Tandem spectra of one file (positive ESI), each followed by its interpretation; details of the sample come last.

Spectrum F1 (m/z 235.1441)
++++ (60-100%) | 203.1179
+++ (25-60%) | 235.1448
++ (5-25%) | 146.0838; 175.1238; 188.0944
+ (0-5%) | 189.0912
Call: The ion is C13H19N2O2+. Estimated probability 1.00. RT = 2.2 min.
Peaks:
m/z 235.1448 precursor
m/z 203.1179 C12H15N2O+ loss of CH4O
m/z 189.0912 C12H13O2+ loss of CH6N2
m/z 175.1238 C11H15N2+ loss of C2H4O2

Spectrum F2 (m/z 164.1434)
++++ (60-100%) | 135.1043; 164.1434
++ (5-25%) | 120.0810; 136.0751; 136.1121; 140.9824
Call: Ion C11H18N+, likely [M+H]+ of C11H17N; structure open. Likely class: Benzene and substituted derivatives. Estimated probability 0.95. RT = 2.6 min.
Peaks:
m/z 164.1434 precursor
m/z 136.1121 C9H14N+ loss of C2H4
m/z 135.1043 C9H13N+•
m/z 120.0810 C8H10N+ loss of C3H8
Candidates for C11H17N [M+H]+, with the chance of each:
0.30 N,N-diethyl-3-methylaniline, CCN(CC)c1cccc(C)c1
0.04 N,N-diethyl-4-methylaniline, CCN(CC)c1ccc(C)cc1
0.66 none of these

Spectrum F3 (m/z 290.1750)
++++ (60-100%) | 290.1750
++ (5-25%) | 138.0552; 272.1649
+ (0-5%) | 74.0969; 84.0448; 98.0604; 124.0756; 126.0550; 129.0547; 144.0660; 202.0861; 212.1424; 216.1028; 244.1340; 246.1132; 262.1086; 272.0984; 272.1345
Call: Best ion formula, uncertain: C17H24NO3+. Estimated probability 0.86. RT = 2.3 min.
Peaks:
m/z 290.1750 precursor
m/z 272.1649 C17H22NO2+ loss of H2O
m/z 246.1132 C14H16NO3+ loss of C3H8
m/z 244.1340 C15H18NO2+ loss of C2H6O
m/z 216.1028 C13H14NO2+ loss of C4H10O
m/z 202.0861 C12H12NO2+ loss of C5H12O
m/z 144.0660 C6H10NO3+
m/z 138.0552 C7H8NO2+
m/z 129.0547 C6H9O3+
m/z 126.0550 C6H8NO2+
m/z 124.0756 C7H10NO+
m/z 98.0604 C5H8NO+
m/z 84.0448 C4H6NO+
m/z 74.0969 C4H12N+

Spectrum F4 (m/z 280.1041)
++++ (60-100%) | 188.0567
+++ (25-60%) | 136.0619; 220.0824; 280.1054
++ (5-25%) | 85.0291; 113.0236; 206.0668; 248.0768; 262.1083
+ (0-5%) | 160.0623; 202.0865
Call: Ion C11H14N5O4+, likely [M+H]+ of C11H13N5O4; structure open. Likely class: Carboxylic acids and derivatives. Estimated probability 0.96. RT = 2.4 min.
Peaks:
m/z 280.1054 precursor
m/z 188.0567 C8H6N5O+ loss of C3H8O3
m/z 160.0623 C7H6N5+
m/z 136.0619 C5H6N5+
m/z 113.0236 C5H5O3+
m/z 85.0291 C4H5O2+
Candidates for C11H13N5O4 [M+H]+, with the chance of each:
0.17 COC(=O)CC(Nc1ncnc2nc[nH]c12)C(=O)OC (in silico)
0.83 none of these

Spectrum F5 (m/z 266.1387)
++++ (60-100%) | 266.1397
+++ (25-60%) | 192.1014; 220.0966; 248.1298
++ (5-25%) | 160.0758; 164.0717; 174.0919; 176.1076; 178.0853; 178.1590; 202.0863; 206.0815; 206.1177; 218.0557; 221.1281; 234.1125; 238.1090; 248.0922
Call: The ion is C14H20NO4+. Estimated probability 1.00. RT = 2.1 min.
Peaks:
m/z 266.1397 precursor
m/z 248.1298 C14H18NO3+ loss of H2O
m/z 238.1090 C12H16NO4+ loss of C2H4
m/z 234.1125 C13H16NO3+ loss of CH4O
m/z 220.0966 C12H14NO3+ loss of C2H6O
m/z 206.1177 C12H16NO2+ loss of C2H4O2
m/z 206.0815 C11H12NO3+ loss of C3H8O
m/z 202.0863 C12H12NO2+ loss of C2H8O2
m/z 192.1014 C11H14NO2+ loss of C3H6O2
m/z 178.1590 C12H20N+ loss of C2O4
m/z 176.1076 C11H14NO+ loss of C3H6O3
m/z 174.0919 C11H12NO+ loss of C3H8O3
m/z 164.0717 C9H10NO2+
m/z 160.0758 C10H10NO+

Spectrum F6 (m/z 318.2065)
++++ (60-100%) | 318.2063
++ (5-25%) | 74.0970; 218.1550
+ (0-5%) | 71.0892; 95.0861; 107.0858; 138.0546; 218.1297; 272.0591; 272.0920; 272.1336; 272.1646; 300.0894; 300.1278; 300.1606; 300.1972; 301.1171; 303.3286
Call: The ion is C19H28NO3+. Estimated probability 0.95. RT = 2.4 min.
Peaks:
m/z 318.2063 precursor
m/z 300.1972 C19H26NO2+ loss of H2O
m/z 272.1646 C17H22NO2+ loss of C2H6O
m/z 218.1550 C14H20NO+
m/z 138.0546 C7H8NO2+
m/z 107.0858 C8H11+
m/z 95.0861 C7H11+
m/z 74.0970 C4H12N+

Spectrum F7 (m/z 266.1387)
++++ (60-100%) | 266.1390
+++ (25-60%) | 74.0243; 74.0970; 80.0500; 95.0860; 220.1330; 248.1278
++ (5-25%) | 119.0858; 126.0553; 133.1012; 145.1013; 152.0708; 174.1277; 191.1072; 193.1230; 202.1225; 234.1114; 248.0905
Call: The ion is C14H20NO4+. Possibly formed in the source. Estimated probability 0.99. RT = 2.6 min.
Peaks:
m/z 266.1390 precursor
m/z 220.1330 C13H18NO2+ loss of CH2O2
m/z 202.1225 C13H16NO+ loss of CH2O2 + H2O
m/z 193.1230 C12H17O2+ loss of C2H3NO2
m/z 191.1072 C12H15O2+ loss of C2H5NO2
m/z 174.1277 C12H16N+ loss of C2H4O4
m/z 152.0708 C8H10NO2+
m/z 145.1013 C11H13+
m/z 133.1012 C10H13+
m/z 126.0553 C6H8NO2+
m/z 119.0858 C9H11+
m/z 95.0860 C7H11+
m/z 80.0500 C5H6N+
m/z 74.0970 C4H12N+
m/z 74.0243 C2H4NO2+

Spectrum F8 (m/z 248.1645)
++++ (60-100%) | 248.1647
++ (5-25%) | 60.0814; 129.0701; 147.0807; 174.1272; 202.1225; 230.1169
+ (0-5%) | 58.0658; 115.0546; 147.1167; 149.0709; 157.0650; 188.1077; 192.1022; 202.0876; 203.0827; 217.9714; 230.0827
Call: The ion is C15H22NO2+. Estimated probability 0.98. RT = 2.7 min.
Peaks:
m/z 248.1647 precursor
m/z 202.1225 C13H16NO+ loss of C2H6O
m/z 192.1022 C11H14NO2+ loss of C4H8
m/z 188.1077 C12H14NO+ loss of C3H8O
m/z 147.1167 C11H15+
m/z 147.0807 C10H11O+
m/z 129.0701 C10H9+
m/z 115.0546 C9H7+
m/z 60.0814 C3H10N+
m/z 58.0658 C3H8N+

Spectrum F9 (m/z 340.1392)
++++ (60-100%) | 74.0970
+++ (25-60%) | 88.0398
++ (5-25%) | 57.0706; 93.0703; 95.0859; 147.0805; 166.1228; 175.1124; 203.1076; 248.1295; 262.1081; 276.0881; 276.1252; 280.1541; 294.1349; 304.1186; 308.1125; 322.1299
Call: Ion C16H22NO7+, likely [M+H]+ of C16H21NO7; structure open. Estimated probability 0.91. RT = 2.9 min.
Peaks:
m/z 322.1299 C16H20NO6+ loss of H2O
m/z 304.1186 C16H18NO5+ loss of 2 H2O
m/z 294.1349 C15H20NO5+ loss of CH2O2
m/z 276.0881 C14H14NO5+ loss of C2H8O2
m/z 262.1081 C14H16NO4+ loss of C2H6O3
m/z 248.1295 C14H18NO3+ loss of C2H4O4
m/z 203.1076 C13H15O2+
m/z 175.1124 C12H15O+
m/z 166.1228 C10H16NO+
m/z 147.0805 C10H11O+
m/z 95.0859 C7H11+
m/z 93.0703 C7H9+
m/z 88.0398 C3H6NO2+
m/z 74.0970 C4H12N+
m/z 57.0706 C4H9+

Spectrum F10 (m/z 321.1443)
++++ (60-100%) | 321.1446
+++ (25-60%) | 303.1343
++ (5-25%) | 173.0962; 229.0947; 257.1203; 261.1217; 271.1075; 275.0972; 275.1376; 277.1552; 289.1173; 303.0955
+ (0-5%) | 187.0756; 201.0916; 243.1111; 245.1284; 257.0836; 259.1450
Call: The ion is C16H21N2O5+. Estimated probability 0.97. RT = 2.3 min.
Peaks:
m/z 321.1446 precursor
m/z 303.1343 C16H19N2O4+ loss of H2O
m/z 277.1552 C15H21N2O3+ loss of CO2
m/z 271.1075 C15H15N2O3+ loss of CH6O2
m/z 259.1450 C15H19N2O2+ loss of CH2O3
m/z 245.1284 C14H17N2O2+ loss of C2H4O3
m/z 243.1111 C11H17NO5+•
m/z 229.0947 C10H15NO5+•
m/z 201.0916 C13H13O2+
m/z 187.0756 C12H11O2+
m/z 173.0962 C12H13O+

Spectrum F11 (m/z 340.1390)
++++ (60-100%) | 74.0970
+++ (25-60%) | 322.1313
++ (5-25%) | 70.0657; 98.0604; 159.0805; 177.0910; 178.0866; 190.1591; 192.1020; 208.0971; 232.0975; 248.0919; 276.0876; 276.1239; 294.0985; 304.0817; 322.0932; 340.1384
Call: Ion C16H22NO7+, likely [M+H]+ of C16H21NO7; structure open. Estimated probability 0.84. RT = 2.2 min.
Peaks:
m/z 340.1384 precursor
m/z 294.0985 C14H16NO6+ loss of C2H6O
m/z 276.1239 C15H18NO4+ loss of CH2O2 + H2O
m/z 276.0876 C14H14NO5+ loss of C2H8O2
m/z 248.0919 C13H14NO4+ loss of C3H8O3
m/z 232.0975 C13H14NO3+
m/z 208.0971 C11H14NO3+
m/z 192.1020 C11H14NO2+
m/z 190.1591 C13H20N+
m/z 178.0866 C10H12NO2+
m/z 177.0910 C11H13O2+
m/z 159.0805 C11H11O+
m/z 98.0604 C5H8NO+
m/z 74.0970 C4H12N+
m/z 70.0657 C4H8N+

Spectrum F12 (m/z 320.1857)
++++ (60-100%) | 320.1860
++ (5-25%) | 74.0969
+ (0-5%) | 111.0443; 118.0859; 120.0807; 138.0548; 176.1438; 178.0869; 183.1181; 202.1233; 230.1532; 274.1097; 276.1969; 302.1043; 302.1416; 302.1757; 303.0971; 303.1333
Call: The ion is C18H26NO4+. Estimated probability 0.94. RT = 2.0 min.
Peaks:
m/z 320.1860 precursor
m/z 302.1757 C18H24NO3+ loss of H2O
m/z 276.1969 C17H26NO2+ loss of CO2
m/z 202.1233 C13H16NO+
m/z 183.1181 C14H15+
m/z 178.0869 C10H12NO2+
m/z 176.1438 C12H18N+
m/z 138.0548 C7H8NO2+
m/z 120.0807 C8H10N+
m/z 118.0859 C5H12NO2+
m/z 111.0443 C6H7O2+
m/z 74.0969 C4H12N+

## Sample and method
Source given for the study: environmental samples
Instrument: Q Exactive HF
Preparation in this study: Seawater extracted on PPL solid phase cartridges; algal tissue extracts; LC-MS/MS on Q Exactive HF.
Sample: water position: Benthos; material: seawater dissolved organic matter; setting: kelp forest site 2; extract: PPL solid phase extraction
Title: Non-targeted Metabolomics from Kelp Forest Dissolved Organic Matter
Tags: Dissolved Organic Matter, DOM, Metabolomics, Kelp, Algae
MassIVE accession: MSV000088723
